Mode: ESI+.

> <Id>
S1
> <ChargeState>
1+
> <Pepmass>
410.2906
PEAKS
339.232   100 [C23H31O2+ (loss of H9NO3)] / 321.222   82 [C23H29O+ (loss of H11NO4)]
357.243   53 [C23H33O3+ (loss of 2 H2O + NH3)] / 257.154   49
356.267   36 / 375.254   32 [C23H35O4+ (loss of H2O + NH3)]
340.236   29 / 322.225   22
231.138   18 / 239.143   15
$$$$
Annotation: Likely formula C23H36O5 ([M+NH4]+, ion C23H40NO5+). (p = 0.94). It comes off at 216 s.
Chance of each structure for C23H36O5 [M+NH4]+: CC(CC(=O)O)C1CCC2C3C(=O)CC4CC(O)CCC4(C)C3CC(O)C12C, p=0.25; CC12CCC(O)CC1CC(=O)C1C2CC(O)C2(C)C(CCCC(=O)O)CCC12, p=0.07; CCCC1(C(O)CC=CC2C(O)CC(=O)C2CC=CCCCC(=O)O)CCC1, p=0.06; CC(CCC(=O)O)C1CCC2C3C(O)CC4CC(O)CCC4(C)C3CC3OC312, p=0.03; other, p=0.59

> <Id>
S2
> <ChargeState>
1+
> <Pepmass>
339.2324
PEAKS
85.029   100 [C4H5O2+] / 339.234   37 [C23H31O2+ (precursor)]
95.086   32 [C7H11+] / 257.154   32 [C17H21O2+ (loss of C6H10)]
81.070   30 [C6H9+] / 109.101   27 [C8H13+]
149.133   23 [C11H17+] / 121.101   21
107.086   20 [C8H11+] / 93.070   20 [C7H9+]
$$$$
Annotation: Ion formula C23H31O2+; adduct and structure open. Another ion of the same compound would help confirm this. (p = 0.97). It comes off at 216 s.

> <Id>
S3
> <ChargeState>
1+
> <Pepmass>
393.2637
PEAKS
375.253   100 [C23H35O4+ (loss of H2O)] / 339.232   70 [C23H31O2+ (loss of 3 H2O)]
321.222   38 [C23H29O+ (loss of H8O4)] / 376.257   25
357.242   24 [C23H33O3+ (loss of 2 H2O)] / 281.190   24 [C20H25O+]
95.086   23 [C7H11+] / 277.217   22 [C18H29O2+]
81.070   19 [C6H9+] / 340.236   18
$$$$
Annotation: Likely formula C23H36O5 ([M+H]+, ion C23H37O5+). (p = 0.90). It comes off at 217 s.
Chance of each structure for C23H36O5 [M+H]+: CC(CC(=O)O)C1CCC2C3C(=O)CC4CC(O)CCC4(C)C3CC(O)C12C, p=0.17; 20,22-dihydrodigoxigenin, CC12CCC(O)CC1CCC1C2CC(O)C2(C)C(C3COC(=O)C3)CCC12O, p=0.12; other, p=0.71

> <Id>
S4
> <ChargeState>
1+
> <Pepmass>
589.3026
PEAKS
299.139   100 [C17H19N2O3+] / 464.219   76 [C26H30N3O5+]
348.207   58 [C22H26N3O+] / 346.192   57 [C22H24N3O+]
465.225   54 / 466.233   49 [C26H32N3O5+]
333.184   33 [C21H23N3O+•] / 406.212   31 [C24H28N3O3+]
421.236   18 [C25H31N3O3+•] / 392.198   16 [C23H26N3O3+]
$$$$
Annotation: Likely formula C33H40N4O6 ([M+H]+, ion C33H41N4O6+). (p = 0.96). It comes off at 218 s.

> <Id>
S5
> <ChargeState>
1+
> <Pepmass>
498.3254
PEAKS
108.048   100 [C3H10NOS+] / 337.253   49 [C24H33O+]
380.295   47 [C26H38NO+] / 90.055   35 [C3H8NO2+]
145.101   33 [C11H13+] / 81.070   32 [C6H9+]
159.117   32 [C12H15+] / 95.086   27 [C7H11+]
93.070   27 [C7H9+] / 180.102   27 [C10H14NO2+]
$$$$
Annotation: Likely formula C27H47NO5S ([M+H]+, ion C27H48NO5S+). (p = 0.95). It comes off at 219 s.

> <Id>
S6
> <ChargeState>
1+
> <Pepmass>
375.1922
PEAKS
216.102   100 [C13H14NO2+] / 182.118   21 [C10H16NO2+]
228.048   17 / 278.115   15 [C15H18O5+•]
81.070   15 [C6H9+] / 217.106   14
263.092   12 [C14H15O5+] / 86.097   11 [C5H12N+]
121.101   10 / 95.086   9 [C7H11+]
$$$$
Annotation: Likely formula C20H26N2O5 ([M+H]+, ion C20H27N2O5+). Likely class: Carboxylic acids and derivatives. (p = 0.97). It comes off at 219 s.

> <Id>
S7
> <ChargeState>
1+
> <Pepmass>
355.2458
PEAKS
355.246   100 [C18H36NaO5+ (precursor)] / 81.070   12 [C6H9+]
95.086   9 [C7H11+] / 107.086   9 [C8H11+]
133.101   9 / 159.117   7 [C12H15+]
121.101   7 / 93.070   7 [C7H9+]
145.101   7 [C11H13+] / 109.101   7 [C8H13+]
$$$$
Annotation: Likely formula C18H36O5 ([M+Na]+, ion C18H36NaO5+). Likely class: Fatty Acyls. Another ion of the same compound would help confirm this. (p = 0.92). It comes off at 220 s.

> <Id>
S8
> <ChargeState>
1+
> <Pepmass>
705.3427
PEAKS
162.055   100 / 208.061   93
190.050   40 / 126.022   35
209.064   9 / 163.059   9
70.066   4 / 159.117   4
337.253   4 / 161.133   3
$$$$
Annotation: Not annotated. It comes off at 220 s.

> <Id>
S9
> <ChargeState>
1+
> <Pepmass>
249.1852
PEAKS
249.185   100 [C16H25O2+ (precursor)] / 121.101   82
93.070   52 [C7H9+] / 107.086   39 [C8H11+]
135.117   36 / 81.070   29 [C6H9+]
79.055   28 [C6H7+] / 95.086   24 [C7H11+]
133.101   21 / 67.055   21 [C5H7+]
$$$$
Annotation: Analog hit: FA 18:3;O | [M+H-H2O]+ | delta -28.0313 | -C2H4. Ion formula C16H25O2+. The scaffold is a hypothesis. It comes off at 225 s.

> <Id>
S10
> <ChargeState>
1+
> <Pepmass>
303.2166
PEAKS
249.185   100 [C16H25O2+ (loss of 3 H2O)] / 180.102   100
121.101   38 / 243.150   33
107.086   30 [C8H11+] / 81.070   27 [C6H9+]
93.070   25 [C7H9+] / 95.086   24 [C7H11+]
124.076   23 / 161.096   21 [C11H13O+]
$$$$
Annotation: Likely formula C16H30O5 ([M+H]+, ion C16H31O5+). Likely class: Fatty Acyls. (p = 0.95). It comes off at 227 s.

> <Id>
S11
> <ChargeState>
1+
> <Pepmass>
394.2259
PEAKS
81.070   100 [C6H9+] / 95.086   80 [C7H11+]
67.055   70 [C5H7+] / 277.217   67
70.066   55 / 109.101   54 [C8H13+]
93.070   42 [C7H9+] / 279.232   41
135.117   38 / 359.189   37 [C18H31O5S+ (loss of H2O + NH3)]
$$$$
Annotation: Ion formula C18H36NO6S+; adduct and structure open. (p = 0.97). It comes off at 227 s.

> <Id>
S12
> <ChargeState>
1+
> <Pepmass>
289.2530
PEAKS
93.070   100 [C7H9+] / 69.070   56 [C5H9+]
97.101   53 [C7H13+] / 95.086   52 [C7H11+]
81.070   50 [C6H9+] / 83.086   49 [C6H11+]
217.195   49 [C16H25+ (loss of C4H8O)] / 121.101   43
135.117   40 / 235.206   35 [C16H27O+ (loss of C4H6)]
$$$$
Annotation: Ion formula C20H33O+; adduct and structure open. (p = 0.99). It comes off at 228 s.

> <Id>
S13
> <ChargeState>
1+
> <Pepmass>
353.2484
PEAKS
353.248   100 [C24H33O2+ (precursor)] / 271.170   57 [C18H23O2+ (loss of C6H10)]
235.148   50 [C18H19+] / 335.237   49 [C24H31O+ (loss of H2O)]
253.159   45 [C18H21O+] / 81.070   33 [C6H9+]
317.227   32 [C24H29+ (loss of 2 H2O)] / 145.101   30 [C11H13+]
95.086   30 [C7H11+] / 245.154   29 [C16H21O2+]
$$$$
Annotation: Ion formula C24H33O2+; adduct and structure open. Possibly formed in the source. (p = 0.99). It comes off at 232 s.

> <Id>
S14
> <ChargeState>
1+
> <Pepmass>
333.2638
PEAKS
279.232   100 [C18H31O2+ (loss of 3 H2O)] / 81.070   74 [C6H9+]
95.086   65 [C7H11+] / 67.055   44 [C5H7+]
149.060   33 / 109.101   31 [C8H13+]
85.101   25 [C6H13+] / 113.096   23 [C7H13O+]
280.236   22 / 123.117   22 [C9H15+]
$$$$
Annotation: Likely formula C18H36O5 ([M+H]+, ion C18H37O5+). (p = 0.98). It comes off at 232 s.
Chance of each structure for C18H36O5 [M+H]+: CCCCCC(O)C(O)CC(O)CCCCCCCCC(=O)O (in silico), p=0.05; 9,10,13-trihydroxystearic acid, CCCCCC(O)CCC(O)C(O)CCCCCCCC(=O)O, p=0.04; 9,12,13-trihydroxyoctadecanoic acid, CCCCCC(O)C(O)CCC(O)CCCCCCCC(=O)O (in silico), p=0.03; other, p=0.88

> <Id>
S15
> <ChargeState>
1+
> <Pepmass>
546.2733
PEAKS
85.029   100 [C4H5O2+] / 123.044   55 [C7H7O2+]
466.317   45 [C26H44NO6+ (loss of SO3)] / 305.211   27 [C19H29O3+]
60.081   23 [C3H10N+] / 147.044   14 [C9H7O2+]
467.320   13 / 306.215   6
144.102   5 [C7H14NO2+] / 86.032   4
$$$$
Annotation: Likely formula C26H43NO9S ([M+H]+, ion C26H44NO9S+). (p = 0.95). It comes off at 236 s.
Chance of each structure for C26H43NO9S [M+H]+: C[N+](C)(C)CC(CC(=O)[O-])OC(=O)CCCCCCCCCCCCc1cc(O)cc(OS(=O)(=O)O)c1 (in silico), p=0.22; other, p=0.78

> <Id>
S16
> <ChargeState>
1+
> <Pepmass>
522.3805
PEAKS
132.102   100 [C6H14NO2+] / 86.097   96 [C5H12N+]
120.081   50 [C8H10N+] / 149.096   30 [C10H13O+]
116.071   30 [C5H10NO2+] / 109.101   27 [C8H13+]
107.086   27 [C8H11+] / 95.086   25 [C7H11+]
122.027   25 / 81.070   23 [C6H9+]
$$$$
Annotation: Likely formula C30H51NO6 ([M+H]+, ion C30H52NO6+). (p = 0.82). It comes off at 239 s.

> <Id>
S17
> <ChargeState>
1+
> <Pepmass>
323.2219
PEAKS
95.086   100 [C7H11+] / 81.070   89 [C6H9+]
107.086   77 [C8H11+] / 93.070   73 [C7H9+]
109.101   63 [C8H13+] / 121.101   63
111.081   41 [C7H11O+] / 133.101   41
69.070   40 [C5H9+] / 67.055   39 [C5H7+]
$$$$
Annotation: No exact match. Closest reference: FA 18:3;O2 ([M+H-H2O]+ 293.2111), shifted by +30.0106 (+CH2O). That gives C19H31O4+. The formula is firmer than the structure. It comes off at 241 s.

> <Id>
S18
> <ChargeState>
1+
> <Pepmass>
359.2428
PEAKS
163.076   100 [C10H11O2+] / 105.034   36 [C7H5O+]
253.195   23 / 81.070   23 [C6H9+]
95.086   21 [C7H11+] / 121.101   21
109.101   16 [C8H13+] / 107.086   15 [C8H11+]
93.070   14 [C7H9+] / 67.055   14 [C5H7+]
$$$$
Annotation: Likely formula C19H34O6 ([M+H]+, ion C19H35O6+). Likely class: Fatty Acyls. (p = 0.95). It comes off at 242 s.

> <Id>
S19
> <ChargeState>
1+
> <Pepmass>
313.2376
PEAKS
149.060   100 / 295.227   89 [C18H31O3+ (loss of H2O)]
141.128   76 / 277.217   69 [C18H29O2+ (loss of 2 H2O)]
81.070   60 [C6H9+] / 95.086   51 [C7H11+]
71.086   47 [C5H11+] / 109.101   41 [C8H13+]
67.055   38 [C5H7+] / 99.081   36 [C6H11O+]
$$$$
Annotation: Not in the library, but it fragments like FA 18:2;O offset by +15.9949 = +O. Formula C18H32O4, [M+H]+. The scaffold is a hypothesis. It comes off at 242 s.

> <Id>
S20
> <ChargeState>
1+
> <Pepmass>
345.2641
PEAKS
121.101   100 / 135.117   80
81.070   79 [C6H9+] / 95.086   70 [C7H11+]
93.070   62 [C7H9+] / 67.055   57 [C5H7+]
277.217   54 [C18H29O2+ (loss of CH8O3)] / 107.086   46 [C8H11+]
109.101   42 [C8H13+] / 99.081   35 [C6H11O+]
$$$$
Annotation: Likely formula C19H36O5 ([M+H]+, ion C19H37O5+). (p = 0.99). It comes off at 244 s.

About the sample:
Sample origin: Mus musculus
Instrument: Q Exactive
Preparation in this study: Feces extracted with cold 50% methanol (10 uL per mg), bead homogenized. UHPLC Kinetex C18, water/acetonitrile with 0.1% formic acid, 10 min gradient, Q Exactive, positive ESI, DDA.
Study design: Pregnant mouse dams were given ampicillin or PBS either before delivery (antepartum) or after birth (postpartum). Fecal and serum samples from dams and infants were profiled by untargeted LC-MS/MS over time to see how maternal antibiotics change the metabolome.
Method: C18 positive mode DDA Q Exactive
Material: feces
Data set: Maternal Infant Mouse Antibiotics
Keywords: antibiotics, milk
